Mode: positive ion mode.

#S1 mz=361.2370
325.2151   644 / 171.1168   587 = C13H15+ / 157.1012   684 = C12H13+ / 145.1011   761 = C11H13+ / 143.0856   714 = C11H11+ / 133.1013   752 = C10H13+ / 131.0856   999 = C10H11+ / 129.0699   695 = C10H9+ / 121.0650   600 = C8H9O+ / 119.0857   920 = C9H11+ / 117.0701   727 = C9H9+ / 109.0651   744 = C7H9O+ / 107.0859   751 = C8H11+ / 105.0703   903 = C8H9+ / 93.0704   984 = C7H9+ / 91.0547   962 = C7H7+ / 81.0705   912 = C6H9+ / 79.0548   903 = C6H7+
-> The ion is C22H33O4+. Estimated probability 1.00. tR 8.4 min.

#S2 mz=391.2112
391.2107   337 = precursor / 373.1977   75 / 257.1170   155 = C16H17O3+ / 167.0337   88 = C8H7O4+ / 149.0961   78 = C10H13O+ / 149.0233   999 = C8H5O3+ / 145.1012   89 = C11H13+ / 131.0857   93 = C10H11+ / 119.0856   75 = C9H11+ / 117.0702   74 = C9H9+ / 109.0651   104 = C7H9O+ / 107.0495   114 = C7H7O+ / 105.0702   87 = C8H9+ / 95.0496   86 = C6H7O+ / 93.0704   99 = C7H9+ / 91.0547   97 = C7H7+ / 81.0705   97 = C6H9+ / 79.0548   86 = C6H7+
-> The ion is C22H31O6+. Another ion of the same compound would help confirm this. Estimated probability 0.97. tR 8.5 min.

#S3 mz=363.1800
363.1768   270 = precursor / 345.1693   201 = C20H25O5+ (loss of H2O) / 328.1626   122 / 327.1580   156 / 289.1072   123 = C16H17O5+ (loss of C4H10O) / 225.0755   999 = C11H13O5+ / 207.0651   511 = C11H11O4+ / 179.0704   230 = C10H11O3+ / 165.0546   503 = C9H9O3+ / 149.0960   123 = C10H13O+ / 119.0858   133 = C9H11+ / 109.1014   149 = C8H13+ / 109.0652   144 = C7H9O+ / 107.0858   121 = C8H11+ / 105.0702   145 = C8H9+ / 93.0704   145 = C7H9+ / 81.0704   150 = C6H9+ / 79.0548   123 = C6H7+
-> Likely formula C20H26O6 ([M+H]+, ion C20H27O6+). Estimated probability 0.81. tR 8.5 min.

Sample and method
Source given for the study: environmental samples
Mass spectrometer: Q Exactive
Sample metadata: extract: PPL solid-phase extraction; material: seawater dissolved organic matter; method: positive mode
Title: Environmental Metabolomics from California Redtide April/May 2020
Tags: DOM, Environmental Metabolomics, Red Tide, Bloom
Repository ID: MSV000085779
